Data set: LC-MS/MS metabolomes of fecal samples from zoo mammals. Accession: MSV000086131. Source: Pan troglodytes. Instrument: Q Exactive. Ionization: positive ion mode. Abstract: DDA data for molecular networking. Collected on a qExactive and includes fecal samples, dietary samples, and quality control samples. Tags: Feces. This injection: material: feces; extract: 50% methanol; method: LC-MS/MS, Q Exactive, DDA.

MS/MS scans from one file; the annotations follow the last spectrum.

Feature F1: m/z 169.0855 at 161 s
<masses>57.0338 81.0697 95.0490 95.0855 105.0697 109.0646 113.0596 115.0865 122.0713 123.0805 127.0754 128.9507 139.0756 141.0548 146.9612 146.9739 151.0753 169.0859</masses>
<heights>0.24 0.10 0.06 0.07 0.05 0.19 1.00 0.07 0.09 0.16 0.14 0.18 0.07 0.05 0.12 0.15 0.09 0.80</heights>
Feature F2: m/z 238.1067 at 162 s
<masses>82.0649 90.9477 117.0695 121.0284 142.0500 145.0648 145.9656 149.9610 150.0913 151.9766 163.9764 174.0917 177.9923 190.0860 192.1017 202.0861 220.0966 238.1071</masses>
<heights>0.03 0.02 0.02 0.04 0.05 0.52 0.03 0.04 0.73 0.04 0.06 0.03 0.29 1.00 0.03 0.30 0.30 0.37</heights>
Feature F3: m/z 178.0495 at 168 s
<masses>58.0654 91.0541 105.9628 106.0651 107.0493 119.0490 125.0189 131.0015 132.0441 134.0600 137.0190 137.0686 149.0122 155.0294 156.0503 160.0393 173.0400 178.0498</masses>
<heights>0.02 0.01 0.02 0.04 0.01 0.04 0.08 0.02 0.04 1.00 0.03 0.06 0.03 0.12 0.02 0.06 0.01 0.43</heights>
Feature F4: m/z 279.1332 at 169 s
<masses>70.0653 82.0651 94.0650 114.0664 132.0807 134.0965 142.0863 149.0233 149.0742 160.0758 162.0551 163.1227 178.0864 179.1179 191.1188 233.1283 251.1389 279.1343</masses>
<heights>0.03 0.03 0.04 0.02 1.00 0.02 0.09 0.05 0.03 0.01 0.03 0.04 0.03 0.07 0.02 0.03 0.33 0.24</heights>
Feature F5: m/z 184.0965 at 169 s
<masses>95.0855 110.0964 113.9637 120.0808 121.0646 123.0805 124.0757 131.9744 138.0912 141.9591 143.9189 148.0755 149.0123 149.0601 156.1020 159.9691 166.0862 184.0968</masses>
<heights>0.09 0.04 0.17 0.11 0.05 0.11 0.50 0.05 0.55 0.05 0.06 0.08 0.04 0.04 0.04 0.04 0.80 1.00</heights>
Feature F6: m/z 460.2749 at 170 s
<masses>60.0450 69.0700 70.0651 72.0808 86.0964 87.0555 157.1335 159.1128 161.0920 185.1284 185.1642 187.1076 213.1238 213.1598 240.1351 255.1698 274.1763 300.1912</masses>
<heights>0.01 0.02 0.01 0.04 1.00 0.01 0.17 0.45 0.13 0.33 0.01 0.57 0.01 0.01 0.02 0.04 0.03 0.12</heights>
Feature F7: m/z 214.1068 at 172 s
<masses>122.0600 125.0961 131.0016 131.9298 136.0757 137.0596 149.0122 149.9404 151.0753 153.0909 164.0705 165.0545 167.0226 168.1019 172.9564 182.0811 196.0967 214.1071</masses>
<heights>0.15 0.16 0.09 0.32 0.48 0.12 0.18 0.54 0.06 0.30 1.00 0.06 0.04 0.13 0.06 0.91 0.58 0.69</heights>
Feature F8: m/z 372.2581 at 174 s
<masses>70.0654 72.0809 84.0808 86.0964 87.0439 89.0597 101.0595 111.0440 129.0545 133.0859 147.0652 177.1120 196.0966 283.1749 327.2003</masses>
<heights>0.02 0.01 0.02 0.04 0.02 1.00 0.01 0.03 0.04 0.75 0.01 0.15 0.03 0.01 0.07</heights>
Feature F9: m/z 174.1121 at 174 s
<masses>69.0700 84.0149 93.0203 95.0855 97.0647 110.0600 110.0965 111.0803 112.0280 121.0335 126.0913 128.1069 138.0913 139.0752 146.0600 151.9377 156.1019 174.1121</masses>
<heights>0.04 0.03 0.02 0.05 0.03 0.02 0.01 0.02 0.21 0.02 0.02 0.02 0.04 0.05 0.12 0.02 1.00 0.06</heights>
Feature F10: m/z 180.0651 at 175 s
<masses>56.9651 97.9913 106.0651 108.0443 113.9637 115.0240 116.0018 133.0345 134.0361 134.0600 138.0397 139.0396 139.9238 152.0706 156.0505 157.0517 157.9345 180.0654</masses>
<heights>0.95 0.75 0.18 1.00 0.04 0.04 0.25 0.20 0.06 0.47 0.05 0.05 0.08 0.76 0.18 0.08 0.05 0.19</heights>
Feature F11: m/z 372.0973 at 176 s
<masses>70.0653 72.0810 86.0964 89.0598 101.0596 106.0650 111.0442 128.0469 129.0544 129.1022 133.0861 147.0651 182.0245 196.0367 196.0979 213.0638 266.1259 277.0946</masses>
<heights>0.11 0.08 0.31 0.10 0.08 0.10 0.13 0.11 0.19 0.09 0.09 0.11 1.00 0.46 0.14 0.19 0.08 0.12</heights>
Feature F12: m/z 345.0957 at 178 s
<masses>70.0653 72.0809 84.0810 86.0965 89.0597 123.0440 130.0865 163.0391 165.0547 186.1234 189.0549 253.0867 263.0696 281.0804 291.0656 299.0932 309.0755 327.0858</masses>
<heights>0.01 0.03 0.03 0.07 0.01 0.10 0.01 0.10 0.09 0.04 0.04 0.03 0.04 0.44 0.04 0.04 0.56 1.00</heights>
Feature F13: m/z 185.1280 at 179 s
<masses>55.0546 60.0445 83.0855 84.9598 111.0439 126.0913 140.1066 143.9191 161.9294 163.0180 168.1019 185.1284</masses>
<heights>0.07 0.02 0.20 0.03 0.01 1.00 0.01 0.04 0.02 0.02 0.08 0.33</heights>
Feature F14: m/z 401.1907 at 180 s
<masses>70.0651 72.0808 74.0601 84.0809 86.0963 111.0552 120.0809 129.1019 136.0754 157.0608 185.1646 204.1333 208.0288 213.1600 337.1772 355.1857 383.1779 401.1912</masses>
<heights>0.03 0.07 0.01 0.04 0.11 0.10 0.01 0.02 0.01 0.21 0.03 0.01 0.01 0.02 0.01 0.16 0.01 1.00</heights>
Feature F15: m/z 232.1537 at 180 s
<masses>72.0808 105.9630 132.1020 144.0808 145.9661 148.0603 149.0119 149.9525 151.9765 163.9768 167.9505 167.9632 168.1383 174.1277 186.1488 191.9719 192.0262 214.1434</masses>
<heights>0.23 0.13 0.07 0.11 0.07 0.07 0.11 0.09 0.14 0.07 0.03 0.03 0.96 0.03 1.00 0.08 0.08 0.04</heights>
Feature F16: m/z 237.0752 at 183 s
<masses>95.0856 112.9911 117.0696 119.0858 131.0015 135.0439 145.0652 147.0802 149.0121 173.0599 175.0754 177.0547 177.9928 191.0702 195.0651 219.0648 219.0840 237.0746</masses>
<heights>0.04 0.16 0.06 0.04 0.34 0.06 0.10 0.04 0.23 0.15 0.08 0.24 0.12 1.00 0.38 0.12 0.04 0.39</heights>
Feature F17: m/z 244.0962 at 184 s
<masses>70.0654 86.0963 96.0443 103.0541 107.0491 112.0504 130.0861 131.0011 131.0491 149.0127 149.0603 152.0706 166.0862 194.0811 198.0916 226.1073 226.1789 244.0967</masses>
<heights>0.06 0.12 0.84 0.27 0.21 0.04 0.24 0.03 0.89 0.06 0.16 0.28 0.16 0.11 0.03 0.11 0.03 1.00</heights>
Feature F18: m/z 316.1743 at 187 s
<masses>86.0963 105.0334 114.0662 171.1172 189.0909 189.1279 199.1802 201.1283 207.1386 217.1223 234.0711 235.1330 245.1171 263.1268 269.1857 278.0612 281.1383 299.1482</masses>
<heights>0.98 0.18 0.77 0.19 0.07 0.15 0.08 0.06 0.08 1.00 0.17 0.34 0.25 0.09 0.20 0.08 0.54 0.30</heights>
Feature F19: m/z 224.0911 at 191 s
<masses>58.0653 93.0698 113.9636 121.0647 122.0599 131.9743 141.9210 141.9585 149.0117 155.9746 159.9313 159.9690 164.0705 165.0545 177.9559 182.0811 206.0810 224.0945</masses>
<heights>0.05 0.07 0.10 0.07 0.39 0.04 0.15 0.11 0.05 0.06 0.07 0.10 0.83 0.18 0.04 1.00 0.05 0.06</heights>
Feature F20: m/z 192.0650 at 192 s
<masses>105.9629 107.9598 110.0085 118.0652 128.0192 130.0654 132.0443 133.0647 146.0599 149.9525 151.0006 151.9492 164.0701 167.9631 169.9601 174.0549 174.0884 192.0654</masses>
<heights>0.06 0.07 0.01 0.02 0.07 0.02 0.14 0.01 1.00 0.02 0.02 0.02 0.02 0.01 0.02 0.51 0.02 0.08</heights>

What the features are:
F1 (169.0855): C9H13O3+; most likely C9H12O3 as [M+H]+. No structure assigned.
Peaks:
169.0859: C9H13O3+ precursor
151.0753: C9H11O2+ (H2O lost)
141.0548: C7H9O3+ (C2H4 lost)
139.0756: C8H11O2+ (CH2O lost)
127.0754: C7H11O2+ (C2H2O lost)
123.0805: C8H11O+ (CH2O2 lost)
113.0596: C6H9O2+ (C3H4O lost)
109.0646: C7H9O+ (C2H4O2 lost)
105.0697: C8H9+ (CH2O2 + H2O lost)
95.0855: C7H11+ (C2H2O3 lost)
95.0490: C6H7O+ (C3H6O2 lost)
81.0697: C6H9+ (C3H4O3 lost)
57.0338: C3H5O+
Possible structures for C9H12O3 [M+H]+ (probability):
0.21 CCC(=O)C1=C(O)CCCC1=O
0.06 (2-methyl-5-oxocyclopenten-1-yl) propanoate, CCC(=O)OC1=C(C)CCC1=O
0.73 other
F2 (238.1067): C12H16NO4+; most likely C12H15NO4 as [M+H]+. No structure assigned.
Peaks:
238.1071: C12H16NO4+ precursor
220.0966: C12H14NO3+ (H2O lost)
202.0861: C12H12NO2+ (2 H2O lost)
190.0860: C11H12NO2+ (CH4O2 lost)
150.0913: C9H12NO+ (C3H4O3 lost)
145.0648: C10H9O+ (C2H7NO3 lost)
142.0500: C6H8NO3+ (C6H8O lost)
121.0284: C7H5O2+
F3 (178.0495): C9H8NO3+; most likely C9H7NO3 as [M+H]+. No structure assigned. (p = 0.92).
Peaks:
178.0498: C9H8NO3+ precursor
160.0393: C9H6NO2+ (H2O lost)
134.0600: C8H8NO+ (CO2 lost)
132.0441: C8H6NO+ (CH2O2 lost)
119.0490: C8H7O+ (CHNO2 lost)
F4 (279.1332): Ion formula C14H19N2O4+; adduct and structure open. (p = 0.99).
Peaks:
279.1343: C14H19N2O4+ precursor
251.1389: C13H19N2O3+ (CO lost)
179.1179: C10H15N2O+
149.0233: C8H5O3+
142.0863: C7H12NO2+
132.0807: C9H10N+
F5 (184.0965): C9H14NO3+; most likely C9H13NO3 as [M+H]+. No structure assigned. (p = 0.87).
Peaks:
184.0968: C9H14NO3+ precursor
166.0862: C9H12NO2+ (H2O lost)
156.1020: C8H14NO2+ (CO lost)
149.0601: C9H9O2+ (H2O + NH3 lost)
148.0755: C9H10NO+ (2 H2O lost)
138.0912: C8H12NO+ (CH2O2 lost)
124.0757: C7H10NO+ (C2H4O2 lost)
123.0805: C8H11O+ (CH3NO2 lost)
121.0646: C8H9O+ (CH5NO2 lost)
120.0808: C8H10N+ (CH2O2 + H2O lost)
110.0964: C7H12N+ (C2H2O3 lost)
95.0855: C7H11+ (C2H3NO3 lost)
F6 (460.2749): C20H38N5O7+; most likely C20H37N5O7 as [M+H]+. No structure assigned. Class: Carboxylic acids and derivatives.
Peaks:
300.1912: C14H26N3O4+
255.1698: C13H23N2O3+
187.1076: C8H15N2O3+
185.1284: C9H17N2O2+
161.0920: C6H13N2O3+
159.1128: C7H15N2O2+
157.1335: C8H17N2O+
86.0964: C5H12N+
72.0808: C4H10N+
Possible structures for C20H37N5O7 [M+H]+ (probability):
0.11 CCC(C)C(NC(=O)C(NC(=O)C(N)CO)C(C)C)C(=O)NC(C)C(=O)NC(C)C(=O)O (in silico)
0.89 other
F7 (214.1068): C10H16NO4+; most likely C10H15NO4 as [M+H]+. No structure assigned. (p = 0.92).
Peaks:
214.1071: C10H16NO4+ precursor
196.0967: C10H14NO3+ (H2O lost)
182.0811: C9H12NO3+ (CH4O lost)
168.1019: C9H14NO2+ (CH2O2 lost)
165.0545: C9H9O3+ (CH7NO lost)
164.0705: C9H10NO2+ (CH6O2 lost)
153.0909: C9H13O2+ (CH3NO2 lost)
151.0753: C9H11O2+ (CH5NO2 lost)
137.0596: C8H9O2+ (C2H7NO2 lost)
136.0757: C8H10NO+ (C2H6O3 lost)
125.0961: C8H13O+ (C2H3NO3 lost)
122.0600: C7H8NO+ (C3H8O3 lost)
F8 (372.2581): C16H38NO8+; most likely C16H34O8 as [M+NH4]+. No structure assigned. Class: Organooxygen compounds.
Peaks:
327.2003: C14H31O8+ (C2H7N lost)
177.1120: C8H17O4+
133.0859: C6H13O3+
129.0545: C6H9O3+
89.0597: C4H9O2+
Possible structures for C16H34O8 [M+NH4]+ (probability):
0.30 CCOCCOCCOCCOCCOCCOCCOCCO
0.70 other
F9 (174.1121): C8H16NO3+; most likely C8H15NO3 as [M+H]+. No structure assigned.
Peaks:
174.1121: C8H16NO3+ precursor
156.1019: C8H14NO2+ (H2O lost)
139.0752: C8H11O2+ (H2O + NH3 lost)
138.0913: C8H12NO+ (2 H2O lost)
95.0855: C7H11+ (CH5NO3 lost)
F10 (180.0651): Ion formula C9H10NO3+; adduct and structure open.
Peaks:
180.0654: C9H10NO3+ precursor
152.0706: C8H10NO2+ (CO lost)
139.0396: C7H7O3+ (C2H3N lost)
134.0600: C8H8NO+ (CH2O2 lost)
108.0443: C6H6NO+ (C3H4O2 lost)
106.0651: C7H8N+ (C2H2O3 lost)
F11 (372.0973): C16H19N3O4S, [M+Na]+: Ampicillin or an isomer (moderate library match). c1cccc(C(N)C(O)=NC2C(=O)N3C2SC(C)(C)C3C(=O)O)c1.
Peaks:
277.0946: C15H14N2NaO2+ (CH5NO2S lost)
266.1259: C14H17N3NaO+
213.0638: C10H10N2NaO2+
196.0367: C10H7NNaO2+
128.0469: C7H7NNa+
106.0650: C7H8N+
F12 (345.0957): C18H17O7+; most likely C18H16O7 as [M+H]+. No structure assigned. (p = 0.94).
Peaks:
327.0858: C18H15O6+ (H2O lost)
309.0755: C18H13O5+ (2 H2O lost)
281.0804: C17H13O4+ (CH2O2 + H2O lost)
189.0549: C11H9O3+
165.0547: C9H9O3+
163.0391: C9H7O3+
123.0440: C7H7O2+
F13 (185.1280): Ion formula C9H17N2O2+; adduct and structure open. (p = 0.94).
Peaks:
185.1284: C9H17N2O2+ precursor
168.1019: C9H14NO2+ (NH3 lost)
126.0913: C7H12NO+ (C2H5NO lost)
83.0855: C6H11+
55.0546: C4H7+
F14 (401.1907): Tentative composition C18H29N2O8+.
Peaks:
401.1912: C18H29N2O8+ precursor
355.1857: C17H27N2O6+ (CH2O2 lost)
213.1600: C11H21N2O2+
185.1646: C10H21N2O+
157.0608: C6H9N2O3+
136.0754: C8H10NO+
129.1019: C6H13N2O+
120.0809: C8H10N+
111.0552: C5H7N2O+
86.0963: C5H12N+
84.0809: C5H10N+
74.0601: C3H8NO+
72.0808: C4H10N+
70.0651: C4H8N+
F15 (232.1537): Ion formula C11H22NO4+; adduct and structure open. (p = 1.00).
Peaks:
186.1488: C10H20NO2+ (CH2O2 lost)
168.1383: C10H18NO+ (CH2O2 + H2O lost)
148.0603: C5H10NO4+ (C6H12 lost)
144.0808: C10H10N+ (CH12O4 lost)
132.1020: C6H14NO2+
72.0808: C4H10N+
F16 (237.0752): Ion formula C12H13O5+; adduct and structure open. (p = 0.99).
Peaks:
237.0746: C12H13O5+ precursor
219.0648: C12H11O4+ (H2O lost)
195.0651: C10H11O4+ (C2H2O lost)
191.0702: C11H11O3+ (CH2O2 lost)
177.0547: C10H9O3+ (C2H4O2 lost)
175.0754: C11H11O2+ (CH2O3 lost)
173.0599: C11H9O2+ (CH2O2 + H2O lost)
145.0652: C10H9O+ (C2H4O4 lost)
135.0439: C8H7O2+
117.0696: C9H9+
Possible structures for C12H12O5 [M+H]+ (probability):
0.46 Radicinin, CC=Cc1cc2c(c(=O)o1)C(=O)C(O)C(C)O2
0.54 other
F17 (244.0962): Ion formula C14H14NO3+; adduct and structure open.
Peaks:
244.0967: C14H14NO3+ precursor
194.0811: C10H12NO3+ (C4H2 lost)
152.0706: C8H10NO2+ (C6H4O lost)
149.0603: C9H9O2+ (C5H5NO lost)
131.0491: C9H7O+
107.0491: C7H7O+
103.0541: C8H7+
96.0443: C5H6NO+
70.0654: C4H8N+
Possible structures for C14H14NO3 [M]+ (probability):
0.30 2-(3-hydroxypyridin-1-ium-1-yl)-3-phenylpropanoate, O=C(O)C(Cc1ccccc1)[n+]1cccc(O)c1
0.70 other
F18 (316.1743): Ion formula C15H26NO6+; adduct and structure open.
Peaks:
299.1482: C15H23O6+ (NH3 lost)
281.1383: C15H21O5+ (H2O + NH3 lost)
263.1268: C15H19O4+ (2 H2O + NH3 lost)
245.1171: C15H17O3+ (H9NO3 lost)
235.1330: C14H19O3+ (CH7NO3 lost)
217.1223: C14H17O2+ (CH9NO4 lost)
207.1386: C13H19O2+
201.1283: C14H17O+
189.1279: C13H17O+
189.0909: C12H13O2+
171.1172: C13H15+
105.0334: C7H5O+
F19 (224.0911): C11H14NO4+; most likely C11H13NO4 as [M+H]+. No structure assigned.
Peaks:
206.0810: C11H12NO3+ (H2O lost)
182.0811: C9H12NO3+ (C2H2O lost)
165.0545: C9H9O3+ (C2H5NO lost)
164.0705: C9H10NO2+ (C2H4O2 lost)
122.0599: C7H8NO+
121.0647: C8H9O+
93.0698: C7H9+
58.0653: C3H8N+
F20 (192.0650): Ion formula C10H10NO3+; adduct and structure open.
Peaks:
192.0654: C10H10NO3+ precursor
174.0549: C10H8NO2+ (H2O lost)
146.0599: C9H8NO+ (CH2O2 lost)
132.0443: C8H6NO+ (C2H4O2 lost)
